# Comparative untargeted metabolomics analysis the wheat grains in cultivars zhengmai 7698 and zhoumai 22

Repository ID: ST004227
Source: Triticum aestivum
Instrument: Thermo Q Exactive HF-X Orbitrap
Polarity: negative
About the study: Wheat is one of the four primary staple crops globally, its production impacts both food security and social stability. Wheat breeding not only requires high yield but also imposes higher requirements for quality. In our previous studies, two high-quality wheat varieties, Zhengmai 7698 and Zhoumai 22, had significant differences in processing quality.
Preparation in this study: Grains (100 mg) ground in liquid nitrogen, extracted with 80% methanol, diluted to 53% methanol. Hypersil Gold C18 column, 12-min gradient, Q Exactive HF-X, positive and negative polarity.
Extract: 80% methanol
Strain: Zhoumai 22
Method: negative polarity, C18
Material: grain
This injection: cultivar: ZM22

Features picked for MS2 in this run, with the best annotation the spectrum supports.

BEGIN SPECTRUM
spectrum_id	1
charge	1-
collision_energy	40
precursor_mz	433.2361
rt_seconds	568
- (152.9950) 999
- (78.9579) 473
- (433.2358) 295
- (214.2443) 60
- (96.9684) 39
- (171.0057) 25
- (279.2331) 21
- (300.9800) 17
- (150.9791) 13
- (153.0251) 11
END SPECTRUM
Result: C21H38O7P-; most likely C21H39O7P as [M-H]-. No structure assigned. Class: Glycerophospholipids.
Annotated peaks: 78.9579: O3P-; 152.9950: C3H6O5P-; 433.2358: C21H38O7P- precursor

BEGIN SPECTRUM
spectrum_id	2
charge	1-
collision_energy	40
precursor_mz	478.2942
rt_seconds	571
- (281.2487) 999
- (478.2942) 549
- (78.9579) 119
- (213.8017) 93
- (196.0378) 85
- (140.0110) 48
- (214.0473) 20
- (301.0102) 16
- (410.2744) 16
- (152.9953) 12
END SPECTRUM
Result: [M-H]- of LPE 18:1, C23H46NO7P (rule-based lipid annotation).
Annotated peaks: 78.9579: O3P-; 140.0110: C2H7NO4P-; 478.2942: C23H45NO7P- precursor

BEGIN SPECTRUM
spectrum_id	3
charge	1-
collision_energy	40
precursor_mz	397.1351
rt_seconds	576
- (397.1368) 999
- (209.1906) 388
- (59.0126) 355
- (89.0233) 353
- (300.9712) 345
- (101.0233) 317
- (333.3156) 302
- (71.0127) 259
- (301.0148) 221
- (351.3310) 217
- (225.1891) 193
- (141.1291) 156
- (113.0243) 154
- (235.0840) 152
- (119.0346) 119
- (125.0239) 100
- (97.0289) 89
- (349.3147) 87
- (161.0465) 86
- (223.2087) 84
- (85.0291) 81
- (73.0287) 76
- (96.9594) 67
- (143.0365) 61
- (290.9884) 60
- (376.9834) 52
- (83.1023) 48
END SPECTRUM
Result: C15H25O12-; most likely C15H26O12 as [M-H]-. No structure assigned.
Annotated peaks: 59.0126: C2H3O2-; 71.0127: C3H3O2-; 73.0287: C3H5O2-; 85.0291: C4H5O2-; 89.0233: C3H5O3-; 97.0289: C5H5O2-; 101.0233: C4H5O3-; 113.0243: C5H5O3-; 119.0346: C4H7O4-; 125.0239: C6H5O3-; 397.1368: C15H25O12- precursor

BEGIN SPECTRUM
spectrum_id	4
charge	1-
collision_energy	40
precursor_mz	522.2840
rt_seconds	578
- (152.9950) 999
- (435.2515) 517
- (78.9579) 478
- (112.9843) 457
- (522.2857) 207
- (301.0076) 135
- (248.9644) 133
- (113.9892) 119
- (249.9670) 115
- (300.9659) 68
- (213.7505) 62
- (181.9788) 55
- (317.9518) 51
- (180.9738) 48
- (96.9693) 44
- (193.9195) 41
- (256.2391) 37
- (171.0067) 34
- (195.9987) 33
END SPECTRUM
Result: The ion is C24H45NO9P-.
Annotated peaks: 78.9579: O3P-; 96.9693: H2O4P-; 152.9950: C3H6O5P-; 522.2857: C24H45NO9P- precursor

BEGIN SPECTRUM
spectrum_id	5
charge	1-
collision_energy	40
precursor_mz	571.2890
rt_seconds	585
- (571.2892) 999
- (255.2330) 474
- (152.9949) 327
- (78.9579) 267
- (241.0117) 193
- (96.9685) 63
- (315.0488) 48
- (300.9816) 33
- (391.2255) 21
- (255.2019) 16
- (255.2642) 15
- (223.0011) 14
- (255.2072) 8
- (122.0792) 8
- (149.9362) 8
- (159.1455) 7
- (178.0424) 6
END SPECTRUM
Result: LPI 16:0, C25H49O12P, [M-H]-; lysophosphatidylinositol by its class-specific fragments.
Annotated peaks: 78.9579: O3P-; 96.9685: H2O4P-; 152.9949: C3H6O5P-; 571.2892: C25H48O12P- precursor

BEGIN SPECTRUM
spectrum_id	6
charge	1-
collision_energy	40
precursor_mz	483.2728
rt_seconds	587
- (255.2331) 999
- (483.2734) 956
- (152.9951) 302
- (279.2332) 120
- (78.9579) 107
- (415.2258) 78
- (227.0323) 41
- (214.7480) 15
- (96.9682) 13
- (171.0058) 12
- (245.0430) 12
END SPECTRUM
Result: Level 3: LPG 16:0 | C22H45O9P | [M-H]-.
Annotated peaks: 78.9579: O3P-; 152.9951: C3H6O5P-; 483.2734: C22H44O9P- precursor

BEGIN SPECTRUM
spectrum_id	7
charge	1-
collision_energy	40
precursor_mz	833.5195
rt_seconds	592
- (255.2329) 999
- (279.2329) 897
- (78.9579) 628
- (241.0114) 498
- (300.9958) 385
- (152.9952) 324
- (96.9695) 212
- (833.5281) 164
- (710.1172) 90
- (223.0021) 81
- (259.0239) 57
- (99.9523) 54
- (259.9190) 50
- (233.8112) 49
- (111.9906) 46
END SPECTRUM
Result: PI 16:0_18:2, C43H79O13P, [M-H]-; phosphatidylinositol by its class-specific fragments.
Annotated peaks: 78.9579: O3P-; 96.9695: H2O4P-; 152.9952: C3H6O5P-; 259.0239: C13H7O6-

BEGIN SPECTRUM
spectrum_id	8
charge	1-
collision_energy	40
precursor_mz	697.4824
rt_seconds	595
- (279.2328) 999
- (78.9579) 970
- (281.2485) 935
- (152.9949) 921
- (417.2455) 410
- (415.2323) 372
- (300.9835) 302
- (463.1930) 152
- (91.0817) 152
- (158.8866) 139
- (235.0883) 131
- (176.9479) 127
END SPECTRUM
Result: Level 3: PA 18:1_18:2 | C39H71O8P | [M-H]-.
Annotated peaks: 78.9579: O3P-; 152.9949: C3H6O5P-

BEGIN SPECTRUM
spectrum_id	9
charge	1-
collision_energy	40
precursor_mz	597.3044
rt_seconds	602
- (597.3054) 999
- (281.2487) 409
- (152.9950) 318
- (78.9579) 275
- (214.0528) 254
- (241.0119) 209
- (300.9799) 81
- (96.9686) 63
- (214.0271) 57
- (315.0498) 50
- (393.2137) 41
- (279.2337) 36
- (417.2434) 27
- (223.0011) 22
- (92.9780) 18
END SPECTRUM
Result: Fragments are those of a lysophosphatidylinositol. Mass fits LPI 18:1, C27H51O12P, as [M-H]-.
Annotated peaks: 78.9579: O3P-; 96.9686: H2O4P-; 152.9950: C3H6O5P-; 597.3054: C27H50O12P- precursor

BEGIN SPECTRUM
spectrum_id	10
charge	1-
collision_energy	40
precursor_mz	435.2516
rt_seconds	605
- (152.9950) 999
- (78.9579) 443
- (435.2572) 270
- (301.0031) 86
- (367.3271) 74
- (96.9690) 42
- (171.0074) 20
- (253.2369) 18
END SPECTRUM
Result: C21H40O7P-; most likely C21H41O7P as [M-H]-. No structure assigned. Class: Glycerophospholipids.
Annotated peaks: 78.9579: O3P-; 96.9690: H2O4P-; 152.9950: C3H6O5P-

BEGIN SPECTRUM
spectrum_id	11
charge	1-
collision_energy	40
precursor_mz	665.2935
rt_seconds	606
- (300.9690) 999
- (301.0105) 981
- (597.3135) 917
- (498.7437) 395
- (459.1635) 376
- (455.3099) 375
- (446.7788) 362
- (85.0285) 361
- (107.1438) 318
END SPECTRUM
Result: No confident match or formula.

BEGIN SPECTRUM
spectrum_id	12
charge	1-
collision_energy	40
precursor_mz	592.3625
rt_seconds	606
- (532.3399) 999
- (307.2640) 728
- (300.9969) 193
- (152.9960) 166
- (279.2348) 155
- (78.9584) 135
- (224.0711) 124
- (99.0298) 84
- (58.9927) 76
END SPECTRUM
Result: Fragments are those of a lysophosphatidylcholine. Mass fits LPC 20:2, C28H54NO7P, as [M+HCOO]-.
Annotated peaks: 78.9584: O3P-; 224.0711: C14H10NO2-

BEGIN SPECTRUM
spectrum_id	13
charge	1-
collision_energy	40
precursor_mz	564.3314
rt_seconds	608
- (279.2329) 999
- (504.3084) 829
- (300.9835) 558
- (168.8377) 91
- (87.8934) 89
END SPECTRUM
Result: LPC 18:2, C26H50NO7P, [M+HCOO]-; lysophosphatidylcholine by its class-specific fragments. The chain is known only by its carbons and double bonds.

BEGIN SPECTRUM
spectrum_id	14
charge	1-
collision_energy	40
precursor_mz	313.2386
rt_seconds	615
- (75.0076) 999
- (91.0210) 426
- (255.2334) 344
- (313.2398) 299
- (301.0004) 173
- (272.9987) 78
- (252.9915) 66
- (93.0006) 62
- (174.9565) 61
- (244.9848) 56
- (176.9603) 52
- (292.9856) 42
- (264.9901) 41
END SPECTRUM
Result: The ion is C18H33O4-.
Annotated peaks: 75.0076: C2H3O3-; 313.2398: C18H33O4- precursor

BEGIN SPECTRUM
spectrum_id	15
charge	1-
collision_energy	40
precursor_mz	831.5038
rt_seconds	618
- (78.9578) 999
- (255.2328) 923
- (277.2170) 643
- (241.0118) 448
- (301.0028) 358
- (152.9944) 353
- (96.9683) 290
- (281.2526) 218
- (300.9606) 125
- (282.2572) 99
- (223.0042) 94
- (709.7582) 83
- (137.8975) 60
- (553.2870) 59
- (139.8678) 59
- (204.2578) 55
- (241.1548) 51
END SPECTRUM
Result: Fragments are those of a phosphatidylinositol. Mass fits PI 16:0_18:3, C43H77O13P, as [M-H]-.
Annotated peaks: 78.9578: O3P-; 96.9683: H2O4P-; 152.9944: C3H6O5P-

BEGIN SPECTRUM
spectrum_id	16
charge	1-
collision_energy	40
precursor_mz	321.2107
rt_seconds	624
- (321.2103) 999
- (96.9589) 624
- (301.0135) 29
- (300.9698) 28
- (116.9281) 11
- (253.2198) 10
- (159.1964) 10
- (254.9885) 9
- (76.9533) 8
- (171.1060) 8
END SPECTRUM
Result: C16H33O4S-; most likely C16H34O4S as [M-H]-. No structure assigned. Class: Organic sulfuric acids and derivatives.
Annotated peaks: 96.9589: HO4S-; 321.2103: C16H33O4S- precursor

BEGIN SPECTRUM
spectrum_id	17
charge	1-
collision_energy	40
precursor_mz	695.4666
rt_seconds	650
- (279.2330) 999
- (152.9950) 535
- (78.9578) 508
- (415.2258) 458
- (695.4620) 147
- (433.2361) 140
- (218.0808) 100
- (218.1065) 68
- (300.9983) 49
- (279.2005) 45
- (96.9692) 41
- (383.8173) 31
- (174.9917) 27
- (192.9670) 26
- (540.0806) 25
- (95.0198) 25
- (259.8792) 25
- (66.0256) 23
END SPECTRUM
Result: Lipid: PA 18:2_18:2 (C39H69O8P, [M-H]-). Chain lengths come from the fragments; sn-positions and double-bond positions are open.
Annotated peaks: 78.9578: O3P-; 96.9692: H2O4P-; 152.9950: C3H6O5P-; 695.4620: C39H68O8P- precursor

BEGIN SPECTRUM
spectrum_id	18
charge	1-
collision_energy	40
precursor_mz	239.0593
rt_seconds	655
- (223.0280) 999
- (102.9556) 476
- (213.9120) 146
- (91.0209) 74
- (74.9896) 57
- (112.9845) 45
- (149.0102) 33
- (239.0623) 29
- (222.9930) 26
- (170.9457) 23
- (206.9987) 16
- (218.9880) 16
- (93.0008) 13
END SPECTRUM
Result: No annotation.
